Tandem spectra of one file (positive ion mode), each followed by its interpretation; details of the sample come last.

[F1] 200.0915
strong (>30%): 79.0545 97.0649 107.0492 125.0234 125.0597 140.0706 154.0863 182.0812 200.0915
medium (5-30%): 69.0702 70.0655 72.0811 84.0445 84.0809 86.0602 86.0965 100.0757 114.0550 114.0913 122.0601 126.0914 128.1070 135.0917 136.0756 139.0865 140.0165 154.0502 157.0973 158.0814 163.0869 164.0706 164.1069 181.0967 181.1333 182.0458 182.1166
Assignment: Ion formula C9H14NO4+; adduct and structure open. Retention time: 0.6 min.
Fragment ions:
  200.0915 precursor
  182.0812 C9H12NO3+ loss of H2O
  164.0706 C9H10NO2+ loss of 2 H2O
  158.0814 C7H12NO3+ loss of C2H2O
  154.0863 C8H12NO2+ loss of CH2O2
  154.0502 C7H8NO3+ loss of C2H6O
  140.0706 C7H10NO2+ loss of C2H4O2
  136.0756 C8H10NO+ loss of CH2O2 + H2O
  128.1070 C7H14NO+ loss of C2O3
  126.0914 C7H12NO+ loss of C2H2O3
  125.0597 C7H9O2+ loss of C2H5NO2
  125.0234 C6H5O3+ loss of C3H9NO
  122.0601 C7H8NO+ loss of C2H6O3
  114.0913 C6H12NO+ loss of C3H2O3
  114.0550 C5H8NO2+ loss of C4H6O2
  107.0492 C7H7O+ loss of C2H7NO3
  100.0757 C5H10NO+
  97.0649 C6H9O+
  86.0965 C5H12N+
  86.0602 C4H8NO+
  84.0809 C5H10N+
  84.0445 C4H6NO+
  79.0545 C6H7+
  72.0811 C4H10N+
  70.0655 C4H8N+
  69.0702 C5H9+

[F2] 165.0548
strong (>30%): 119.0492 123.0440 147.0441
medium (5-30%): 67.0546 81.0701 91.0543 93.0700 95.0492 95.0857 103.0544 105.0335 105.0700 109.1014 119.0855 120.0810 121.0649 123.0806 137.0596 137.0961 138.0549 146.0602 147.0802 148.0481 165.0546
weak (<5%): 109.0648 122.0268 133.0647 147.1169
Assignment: Formula only (level 4): ion C9H9O3+; adduct uncertain. Retention time: 0.1 min.
Fragment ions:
  165.0546 precursor
  147.0441 C9H7O2+ loss of H2O
  137.0596 C8H9O2+ loss of CO
  123.0440 C7H7O2+ loss of C2H2O
  121.0649 C8H9O+ loss of CO2
  119.0492 C8H7O+ loss of CH2O2
  109.0648 C7H9O+ loss of C2O2
  105.0335 C7H5O+ loss of C2H4O2
  103.0544 C8H7+ loss of CH2O3
  95.0492 C6H7O+ loss of C3H2O2
  93.0700 C7H9+ loss of C2O3
  91.0543 C7H7+ loss of C2H2O3
  81.0701 C6H9+ loss of C3O3
  67.0546 C5H7+ loss of C4H2O3

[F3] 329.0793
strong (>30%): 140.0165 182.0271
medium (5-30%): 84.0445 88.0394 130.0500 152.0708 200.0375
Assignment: C13H17N2O6S+; most likely C13H16N2O6S as [M+H]+. No structure assigned. Retention time: 0.8 min.
Fragment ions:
  200.0375 C8H10NO3S+
  182.0271 C8H8NO2S+
  152.0708 C8H10NO2+
  140.0165 C6H6NOS+
  130.0500 C5H8NO3+
  88.0394 C3H6NO2+
  84.0445 C4H6NO+
Chance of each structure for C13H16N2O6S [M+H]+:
  CC(=O)Nc1ccc(O)c(S(=O)CC(NC(C)=O)C(=O)O)c1 (in silico), p=0.14
  not listed, p=0.86

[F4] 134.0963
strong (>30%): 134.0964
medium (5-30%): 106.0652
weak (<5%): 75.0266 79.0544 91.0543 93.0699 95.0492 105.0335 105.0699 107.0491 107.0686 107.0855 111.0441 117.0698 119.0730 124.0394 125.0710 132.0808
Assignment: Ion formula C9H12N+; adduct and structure open. Retention time: 0.7 min.
Fragment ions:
  134.0964 precursor
  117.0698 C9H9+ loss of NH3
  107.0855 C8H11+ loss of HCN
  106.0652 C7H8N+ loss of C2H4
  105.0699 C8H9+ loss of CH3N
  93.0699 C7H9+ loss of C2H3N
  91.0543 C7H7+ loss of C2H5N
  79.0544 C6H7+ loss of C3H5N

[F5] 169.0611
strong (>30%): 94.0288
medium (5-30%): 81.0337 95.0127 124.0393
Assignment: C7H9N2O3+; most likely C7H8N2O3 as [M+H]+. No structure assigned. Retention time: 0.7 min.
Fragment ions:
  124.0393 C6H6NO2+ loss of CH3NO
  95.0127 C5H3O2+ loss of C2H6N2O
  94.0288 C5H4NO+ loss of C2H5NO2
  81.0337 C5H5O+ loss of C2H4N2O2

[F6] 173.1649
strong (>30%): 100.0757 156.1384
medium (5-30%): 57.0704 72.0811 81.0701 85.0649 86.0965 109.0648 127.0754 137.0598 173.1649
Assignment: C9H21N2O+; most likely C9H20N2O as [M+H]+. No structure assigned. Retention time: 0.8 min.
Fragment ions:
  173.1649 precursor
  156.1384 C9H18NO+ loss of NH3
  100.0757 C5H10NO+ loss of C4H11N
  86.0965 C5H12N+ loss of C4H9NO
  85.0649 C5H9O+ loss of C4H12N2
  81.0701 C6H9+ loss of C3H12N2O
  72.0811 C4H10N+
  57.0704 C4H9+

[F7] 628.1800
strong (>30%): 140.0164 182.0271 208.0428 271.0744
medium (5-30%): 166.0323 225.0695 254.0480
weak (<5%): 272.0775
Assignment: No confident match or formula. Retention time: 0.6 min.

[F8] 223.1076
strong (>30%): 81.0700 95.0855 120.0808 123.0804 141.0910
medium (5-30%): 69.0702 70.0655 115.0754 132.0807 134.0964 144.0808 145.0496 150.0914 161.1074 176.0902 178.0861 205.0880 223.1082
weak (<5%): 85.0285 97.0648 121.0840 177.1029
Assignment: Ion formula C11H15N2O3+; adduct and structure open. Retention time: 0.6 min.
Fragment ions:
  223.1082 precursor
  178.0861 C10H12NO2+ loss of CH3NO
  177.1029 C10H13N2O+ loss of CH2O2
  161.1074 C10H13N2+ loss of CH2O3
  150.0914 C9H12NO+ loss of C2H3NO2
  144.0808 C10H10N+ loss of CH5NO3
  141.0910 C8H13O2+ loss of C3H2N2O
  134.0964 C9H12N+ loss of C2H3NO3
  132.0807 C9H10N+ loss of C2H5NO3
  123.0804 C8H11O+
  120.0808 C8H10N+
  115.0754 C6H11O2+
  97.0648 C6H9O+
  95.0855 C7H11+
  85.0285 C4H5O2+
  81.0700 C6H9+
  70.0655 C4H8N+
  69.0702 C5H9+

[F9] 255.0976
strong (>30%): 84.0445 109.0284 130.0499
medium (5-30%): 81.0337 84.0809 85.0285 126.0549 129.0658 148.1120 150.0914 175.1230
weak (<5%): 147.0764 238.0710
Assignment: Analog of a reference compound (CC=CC=CC(=O)NC(CCC(N)=O)C(=O)O); mass difference +13.9793, +O -H2. So [M+H]+ of C11H14N2O5. The scaffold is a hypothesis. Retention time: 0.7 min.
Fragment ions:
  238.0710 C11H12NO5+ loss of NH3
  147.0764 C5H11N2O3+
  130.0499 C5H8NO3+
  129.0658 C5H9N2O2+
  126.0549 C6H8NO2+
  109.0284 C6H5O2+
  85.0285 C4H5O2+
  84.0445 C4H6NO+
  81.0337 C5H5O+

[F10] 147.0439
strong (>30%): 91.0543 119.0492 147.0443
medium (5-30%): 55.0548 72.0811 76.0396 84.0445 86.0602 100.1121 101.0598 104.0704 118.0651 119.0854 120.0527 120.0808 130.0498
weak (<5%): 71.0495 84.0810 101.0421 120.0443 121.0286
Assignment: Ion formula C9H7O2+; adduct and structure open. Retention time: 0.7 min.
Fragment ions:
  147.0443 precursor
  121.0286 C7H5O2+ loss of C2H2
  119.0492 C8H7O+ loss of CO
  91.0543 C7H7+ loss of C2O2

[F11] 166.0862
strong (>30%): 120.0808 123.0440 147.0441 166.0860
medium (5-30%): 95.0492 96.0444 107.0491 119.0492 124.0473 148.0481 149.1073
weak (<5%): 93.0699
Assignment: Ion formula C9H12NO2+; adduct and structure open. Retention time: 0.7 min.
Fragment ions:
  166.0860 precursor
  123.0440 C7H7O2+ loss of C2H5N
  120.0808 C8H10N+ loss of CH2O2
  119.0492 C8H7O+ loss of CH5NO
  107.0491 C7H7O+ loss of C2H5NO
  96.0444 C5H6NO+ loss of C4H6O
  95.0492 C6H7O+ loss of C3H5NO
  93.0699 C7H9+ loss of C2H3NO2

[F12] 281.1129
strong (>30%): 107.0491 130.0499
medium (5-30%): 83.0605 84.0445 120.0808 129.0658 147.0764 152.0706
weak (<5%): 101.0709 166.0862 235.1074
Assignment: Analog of FA 9:4 amide of glutamine; mass difference +1.9793, +O -CH2. So [M+H]+ of C13H16N2O5. Retention time: 0.6 min.
Fragment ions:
  235.1074 C12H15N2O3+ loss of CH2O2
  152.0706 C8H10NO2+
  147.0764 C5H11N2O3+
  130.0499 C5H8NO3+
  129.0658 C5H9N2O2+
  120.0808 C8H10N+
  107.0491 C7H7O+
  101.0709 C4H9N2O+
  84.0445 C4H6NO+
  83.0605 C4H7N2+

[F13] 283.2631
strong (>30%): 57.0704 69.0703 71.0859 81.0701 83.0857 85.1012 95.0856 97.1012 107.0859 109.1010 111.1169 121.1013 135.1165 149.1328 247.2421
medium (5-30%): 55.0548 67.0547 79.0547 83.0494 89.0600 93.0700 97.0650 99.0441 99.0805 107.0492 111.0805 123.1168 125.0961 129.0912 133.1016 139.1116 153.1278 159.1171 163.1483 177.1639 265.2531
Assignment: Ion formula C18H35O2+; adduct and structure open. Class: Fatty Acyls. Retention time: 0.5 min.
Fragment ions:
  265.2531 C18H33O+ loss of H2O
  247.2421 C18H31+ loss of 2 H2O
  153.1278 C10H17O+
  149.1328 C11H17+
  139.1116 C9H15O+
  135.1165 C10H15+
  133.1016 C10H13+
  129.0912 C7H13O2+
  125.0961 C8H13O+
  123.1168 C9H15+
  121.1013 C9H13+
  111.1169 C8H15+
  111.0805 C7H11O+
  109.1010 C8H13+
  107.0859 C8H11+
  99.0805 C6H11O+
  99.0441 C5H7O2+
  97.1012 C7H13+
  97.0650 C6H9O+
  95.0856 C7H11+
  93.0700 C7H9+
  85.1012 C6H13+
  83.0857 C6H11+
  83.0494 C5H7O+
  81.0701 C6H9+
  79.0547 C6H7+
  71.0859 C5H11+
  69.0703 C5H9+
  67.0547 C5H7+
  57.0704 C4H9+
  55.0548 C4H7+

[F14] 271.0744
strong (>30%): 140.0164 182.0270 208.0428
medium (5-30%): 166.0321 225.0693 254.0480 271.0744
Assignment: Ion formula C11H15N2O4S+; adduct and structure open. Class: Carboxylic acids and derivatives. Retention time: 0.6 min.
Fragment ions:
  271.0744 precursor
  254.0480 C11H12NO4S+ loss of NH3
  225.0693 C10H13N2O2S+ loss of CH2O2
  208.0428 C10H10NO2S+ loss of CH5NO2
  182.0270 C8H8NO2S+ loss of C3H7NO2
  166.0321 C8H8NOS+
  140.0164 C6H6NOS+

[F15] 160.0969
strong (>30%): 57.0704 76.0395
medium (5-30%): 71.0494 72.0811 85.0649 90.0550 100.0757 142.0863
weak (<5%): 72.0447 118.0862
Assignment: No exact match. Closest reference: a known compound, CCCCC(=O)NCCC(=O)O ([M+H]+ 174.1125), shifted by -14.0157 (-CH2). That gives C7H13NO3 ([M+H]+). The link is tentative. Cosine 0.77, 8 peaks. Retention time: 0.7 min.
Fragment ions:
  142.0863 C7H12NO2+ loss of H2O
  118.0862 C5H12NO2+ loss of C2H2O
  100.0757 C5H10NO+ loss of C2H4O2
  90.0550 C3H8NO2+ loss of C4H6O
  85.0649 C5H9O+ loss of C2H5NO2
  76.0395 C2H6NO2+ loss of C5H8O
  72.0447 C3H6NO+ loss of C4H8O2
  71.0494 C4H7O+ loss of C3H7NO2
  57.0704 C4H9+

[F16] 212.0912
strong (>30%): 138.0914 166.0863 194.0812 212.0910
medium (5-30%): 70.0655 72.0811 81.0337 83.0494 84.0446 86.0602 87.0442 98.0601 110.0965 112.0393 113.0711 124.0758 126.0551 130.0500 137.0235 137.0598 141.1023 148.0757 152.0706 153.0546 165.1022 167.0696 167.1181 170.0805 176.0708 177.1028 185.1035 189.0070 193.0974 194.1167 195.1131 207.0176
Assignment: C10H14NO4+; most likely C10H13NO4 as [M+H]+. No structure assigned. Retention time: 0.6 min.
Fragment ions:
  212.0910 precursor
  194.0812 C10H12NO3+ loss of H2O
  176.0708 C10H10NO2+ loss of 2 H2O
  170.0805 C8H12NO3+ loss of C2H2O
  167.0696 C9H11O3+ loss of CH3NO
  166.0863 C9H12NO2+ loss of CH2O2
  153.0546 C8H9O3+ loss of C2H5NO
  152.0706 C8H10NO2+ loss of C2H4O2
  148.0757 C9H10NO+ loss of CH2O2 + H2O
  138.0914 C8H12NO+ loss of C2H2O3
  137.0598 C8H9O2+ loss of C2H5NO2
  137.0235 C7H5O3+ loss of C3H9NO
  130.0500 C5H8NO3+ loss of C5H6O
  126.0551 C6H8NO2+ loss of C4H6O2
  124.0758 C7H10NO+ loss of C3H4O3
  112.0393 C5H6NO2+
  110.0965 C7H12N+
  98.0601 C5H8NO+
  87.0442 C4H7O2+
  86.0602 C4H8NO+
  84.0446 C4H6NO+
  83.0494 C5H7O+
  81.0337 C5H5O+
  72.0811 C4H10N+
  70.0655 C4H8N+
Chance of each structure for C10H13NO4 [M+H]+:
  2,3-dihydroxy-N-(3-hydroxypropyl)benzamide, O=C(NCCCO)c1cccc(O)c1O, p=0.06
  2,5-dihydroxy-N-(2-hydroxypropyl)benzamide, CC(O)CNC(=O)c1cc(O)ccc1O, p=0.05
  not listed, p=0.89

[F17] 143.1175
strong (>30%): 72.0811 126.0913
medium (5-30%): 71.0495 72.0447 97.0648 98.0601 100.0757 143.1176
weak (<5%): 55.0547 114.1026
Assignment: Ion formula C7H15N2O+; adduct and structure open. Possibly formed in the source. Retention time: 0.7 min.
Fragment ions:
  143.1176 precursor
  126.0913 C7H12NO+ loss of NH3
  100.0757 C5H10NO+ loss of C2H5N
  98.0601 C5H8NO+ loss of C2H7N
  97.0648 C6H9O+ loss of CH6N2
  72.0811 C4H10N+ loss of C3H5NO
  72.0447 C3H6NO+ loss of C4H9N
  71.0495 C4H7O+ loss of C3H8N2
  55.0547 C4H7+ loss of C3H8N2O

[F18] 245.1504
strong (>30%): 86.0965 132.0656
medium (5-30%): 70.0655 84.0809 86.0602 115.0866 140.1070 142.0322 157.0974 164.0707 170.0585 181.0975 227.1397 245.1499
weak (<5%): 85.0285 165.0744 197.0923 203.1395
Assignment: C11H21N2O4+; most likely C11H20N2O4 as [M+H]+. No structure assigned. Retention time: 0.7 min.
Fragment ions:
  245.1499 precursor
  227.1397 C11H19N2O3+ loss of H2O
  203.1395 C9H19N2O3+ loss of C2H2O
  197.0923 C9H13N2O3+ loss of C2H8O
  181.0975 C9H13N2O2+ loss of C2H8O2
  164.0707 C9H10NO2+ loss of C2H11NO2
  157.0974 C7H13N2O2+ loss of C4H8O2
  140.1070 C8H14NO+
  132.0656 C5H10NO3+
  115.0866 C5H11N2O+
  86.0965 C5H12N+
  86.0602 C4H8NO+
  85.0285 C4H5O2+
  84.0809 C5H10N+
  70.0655 C4H8N+
Chance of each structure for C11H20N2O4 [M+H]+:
  CC(C)CC(N)C(=O)N1CC(O)CC1C(=O)O, p=0.15
  isoleucyl-hydroxyproline, CCC(C)C(N)C(=O)N1CC(O)CC1C(=O)O, p=0.11
  not listed, p=0.74

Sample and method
Source: Homo sapiens
Instrument: Q Exactive
Study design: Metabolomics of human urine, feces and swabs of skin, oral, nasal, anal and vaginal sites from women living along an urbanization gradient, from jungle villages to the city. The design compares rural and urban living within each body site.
Material: urine
Clinical group: healthy
Method: C18 positive ESI, Q Exactive
Extract: methanol
Title: Amerindians UrbanizationGradient
Repository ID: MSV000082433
